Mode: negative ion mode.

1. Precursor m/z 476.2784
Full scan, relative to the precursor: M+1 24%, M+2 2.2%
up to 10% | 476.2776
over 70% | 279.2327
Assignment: Level 3: LPE 18:2 | C23H44NO7P | [M-H]-. RT = 10.8 min Energy setting: 35.
Annotated peaks: 476.2776 C23H43NO7P- precursor | 279.2327 C18H31O2-

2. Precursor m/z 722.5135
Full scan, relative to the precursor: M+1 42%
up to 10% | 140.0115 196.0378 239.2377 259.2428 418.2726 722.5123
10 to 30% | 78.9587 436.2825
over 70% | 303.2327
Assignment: Ion C41H73NO7P-, likely [M-H]- of C41H74NO7P; structure open. Class: Glycerophospholipids. (p = 1.00). RT = 10.8 min Energy setting: 35.
Annotated peaks: 722.5123 C41H73NO7P- precursor | 436.2825 C21H43NO6P- | 418.2726 C21H41NO5P- | 303.2327 C20H31O2- | 259.2428 C19H31- | 239.2377 C16H31O- | 196.0378 C5H11NO5P- | 140.0115 C2H7NO4P- | 78.9587 O3P-

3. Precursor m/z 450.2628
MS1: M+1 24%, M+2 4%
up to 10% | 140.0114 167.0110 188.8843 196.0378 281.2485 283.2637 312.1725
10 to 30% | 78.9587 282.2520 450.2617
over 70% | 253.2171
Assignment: Level 3: LPE 16:1 | C21H42NO7P | [M-H]-. The chain is known only by its carbons and double bonds. RT = 10.8 min Energy setting: 35.
Annotated peaks: 450.2617 C21H41NO7P- precursor | 253.2171 C16H29O2- | 196.0378 C5H11NO5P- | 140.0114 C2H7NO4P- | 78.9587 O3P-

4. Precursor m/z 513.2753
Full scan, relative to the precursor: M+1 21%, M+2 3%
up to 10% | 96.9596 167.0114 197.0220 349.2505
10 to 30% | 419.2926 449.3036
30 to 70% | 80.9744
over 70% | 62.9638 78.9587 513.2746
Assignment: Formula only (level 4): ion C23H47O8P2-; adduct uncertain. RT = 10.8 min Energy setting: 35.
Annotated peaks: 513.2746 C23H47O8P2- precursor | 419.2926 C22H44O5P- (loss of CH3O3P) | 349.2505 C18H38O4P- | 167.0114 C4H8O5P- | 80.9744 H2O3P- | 78.9587 O3P-

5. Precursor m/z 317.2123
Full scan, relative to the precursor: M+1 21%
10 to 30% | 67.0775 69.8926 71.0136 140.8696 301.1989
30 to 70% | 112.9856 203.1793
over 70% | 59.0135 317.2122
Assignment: Ion C20H29O3-, likely [M-H]- of C20H30O3; structure open. (p = 0.92). RT = 10.8 min Energy setting: 35.
Annotated peaks: 317.2122 C20H29O3- precursor | 203.1793 C15H23- | 71.0136 C3H3O2- | 59.0135 C2H3O2-

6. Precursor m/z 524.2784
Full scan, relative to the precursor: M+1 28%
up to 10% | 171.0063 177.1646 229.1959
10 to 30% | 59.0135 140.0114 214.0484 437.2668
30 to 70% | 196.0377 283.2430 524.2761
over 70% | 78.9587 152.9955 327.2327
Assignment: Lipid: LPE 22:6 (C27H44NO7P, [M-H]-). The chain is known only by its carbons and double bonds. RT = 10.9 min Energy setting: 35.
Annotated peaks: 524.2761 C27H43NO7P- precursor | 327.2327 C22H31O2- | 283.2430 C21H31- | 229.1959 C17H25- | 214.0484 C5H13NO6P- | 196.0377 C5H11NO5P- | 152.9955 C3H6O5P- | 140.0114 C2H7NO4P- | 78.9587 O3P- | 59.0135 C2H3O2-

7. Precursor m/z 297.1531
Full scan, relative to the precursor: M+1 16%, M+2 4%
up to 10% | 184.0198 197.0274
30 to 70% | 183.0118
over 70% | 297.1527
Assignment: Ion formula C16H25O3S-; adduct and structure open. (p = 1.00). RT = 10.8 min Energy setting: 35.
Annotated peaks: 297.1527 C16H25O3S- precursor | 184.0198 C8H8O3S-• | 183.0118 C8H7O3S-

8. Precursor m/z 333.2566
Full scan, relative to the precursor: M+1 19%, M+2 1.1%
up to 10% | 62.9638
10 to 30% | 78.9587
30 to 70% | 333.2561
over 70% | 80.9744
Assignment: Ion C18H38O3P-, likely [M-H]- of C18H39O3P; structure open. (p = 0.95). RT = 10.8 min Energy setting: 35.
Annotated peaks: 333.2561 C18H38O3P- precursor | 80.9744 H2O3P- | 78.9587 O3P-
Structure candidates for C18H39O3P [M-H]-, most likely first: 29% CCCCCCCCCCCCCCCCCCO[PH](=O)O | 3% octadecan-3-yl dihydrogen phosphite, CCCCCCCCCCCCCCCC(CC)OP(O)O | 3% CC(C)CCCCCCCCCCCCCCCOP(O)O (in silico) | 65% none of these

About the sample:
Source: Homo sapiens
Mass spectrometer: Thermo Fusion Tribrid Orbitrap
Treatment: before FMT-AID
Clinical group: ulcerative colitis
Material: colon biopsy
Sample: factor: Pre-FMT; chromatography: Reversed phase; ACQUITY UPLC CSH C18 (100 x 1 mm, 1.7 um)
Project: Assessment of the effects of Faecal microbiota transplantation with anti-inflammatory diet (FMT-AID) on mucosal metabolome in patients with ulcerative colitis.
